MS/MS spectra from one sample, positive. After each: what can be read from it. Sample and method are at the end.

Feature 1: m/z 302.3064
{"mz": [70.0663, 71.0860, 84.9661, 85.1020, 88.0765, 97.9941, 102.0916, 105.0677, 106.0865, 113.9843, 124.0154, 183.0714, 201.9946, 240.2705, 258.2835, 284.2980, 300.2909, 302.3064], "rel": [41, 5, 8, 8, 60, 6, 22, 5, 54, 4, 4, 5, 5, 6, 5, 35, 5, 100], "assignment": ["C4H8N+", "C5H11+", "", "C6H13+", "C4H10NO+", "", "C5H12NO+", "", "C4H12NO2+", "", "", "", "", "C16H34N+ loss of C2H6O2", "", "C18H38NO+ loss of H2O", "", "C18H40NO2+ (precursor)"]}
Annotation: Ion C18H40NO2+, likely [M+H]+ of C18H39NO2; structure open. (p = 0.81). tR 7.2 min.
Ranked candidates: 2,2'-(Tetradecylimino)diethanol, CCCCCCCCCCCCCCN(CCO)CCO as [M+H]+ (0.31); stearic acid, CCCCCCCCCCCCCCCCCC(=O)O as [M+NH4]+ (0.04); something else (0.65)

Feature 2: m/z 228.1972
{"mz": [65.0394, 67.0551, 69.0705, 77.0402, 79.0550, 81.0703, 83.0863, 84.9604, 85.0664, 91.0547, 93.0700, 95.0867, 96.0917, 105.0707, 107.0864, 109.1019, 119.0861, 123.1218], "rel": [5, 83, 23, 4, 21, 64, 21, 9, 4, 11, 15, 100, 3, 6, 6, 34, 4, 3], "assignment": ["C5H5+", "C5H7+", "C5H9+", "", "C6H7+", "C6H9+", "C6H11+", "", "", "C7H7+", "C7H9+", "C7H11+", "", "C8H9+", "C8H11+", "C8H13+", "C9H11+", ""]}
Annotation: Ion formula C13H26NO2+; adduct and structure open. Likely class: Fatty Acyls. (p = 1.00). tR 6.6 min.

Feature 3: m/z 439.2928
{"mz": [70.0661, 86.0969, 87.0992, 98.0607, 126.0564, 167.1200, 167.1564, 183.1504, 184.1521, 195.1128, 211.1462, 228.0786, 229.1567, 230.1587, 326.2083, 327.2118, 437.2122, 437.2328], "rel": [81, 33, 4, 24, 31, 5, 5, 34, 5, 8, 15, 4, 100, 15, 76, 11, 4, 6], "assignment": ["C4H8N+", "C5H12N+", "", "C5H8NO+", "C6H8NO2+", "", "", "C10H19N2O+", "", "C10H15N2O2+", "C11H19N2O2+", "", "C11H21N2O3+", "", "C16H28N3O4+", "", "", ""]}
Annotation: Ion C22H39N4O5+, likely [M+H]+ of C22H38N4O5; structure open. Likely class: Polypeptides. (p = 0.96). tR 4.4 min.
Ranked candidates for C22H38N4O5 [M+H]+: CC(C)CC(N)C(=O)N1CCCC1C(=O)N1CCCC1C(=O)NC(CC(C)C)C(=O)O (0.04); CCC(C)C(NC(=O)C1CCCN1C(=O)C1CCCN1C(=O)C(N)CC(C)C)C(=O)O (in silico) (0.04); CCC(C)C(N)C(=O)N1CCCC1C(=O)N1CCCC1C(=O)NC(C(=O)O)C(C)CC (in silico) (0.03); CCC(C)C(N)C(=O)N1CCCC1C(=O)N1CCCC1C(=O)NC(CC(C)C)C(=O)O (in silico) (0.03); something else (0.86)

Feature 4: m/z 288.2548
{"mz": [70.0656, 71.0865, 73.0290, 81.0700, 85.1035, 86.0608, 88.0763, 95.0869, 97.9924, 106.0870, 107.0909, 109.1021, 127.0095, 131.0376, 145.0186, 227.2023, 228.2034, 270.2436], "rel": [39, 8, 5, 9, 6, 5, 98, 8, 5, 100, 12, 5, 5, 5, 8, 36, 6, 9], "assignment": ["C4H8N+", "C5H11+", "C3H5O2+", "C6H9+", "", "", "C4H10NO+", "C7H11+", "", "C4H12NO2+", "", "C8H13+", "", "", "", "C14H27O2+ loss of C2H7NO", "", "C16H32NO2+ loss of H2O"]}
Annotation: Formula C16H33NO3, ion [M+H]+. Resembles Lauryl diethanolamide (CCCCCCCCCCCC(=O)N(CCO)CCO) but not peak for peak; possibly an isomer. Chain, branch and double-bond positions are not determined. Compound class: Fatty Acyls. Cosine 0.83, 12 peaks. tR 7.7 min.

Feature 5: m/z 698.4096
{"mz": [70.0655, 171.1146, 183.1505, 199.1071, 211.1455, 217.1195, 218.1232, 268.1664, 294.1823, 312.1932, 313.1960, 318.1673, 381.2522, 383.2312, 482.2985, 510.2926, 528.3026, 529.3075], "rel": [16, 9, 21, 9, 46, 69, 9, 22, 21, 100, 24, 47, 10, 21, 15, 10, 36, 13], "assignment": ["C4H8N+", "C8H15N2O2+", "C10H19N2O+", "", "C11H19N2O2+", "", "", "C13H22N3O3+", "C15H24N3O3+", "", "", "", "", "", "", "", "", ""]}
Annotation: Ion C32H56N7O10+, likely [M+H]+ of C32H55N7O10; structure open. Likely class: Polypeptides. (p = 0.99). tR 3.7 min.

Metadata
Organism or sample type: Fusarium domesticum
Acquired on: impact
Treatment: monoculture (no partner)
Medium: cheese curd agar
Strain: 554A
Study: Fungi IKproject pooledbiologicalreplicates MS2
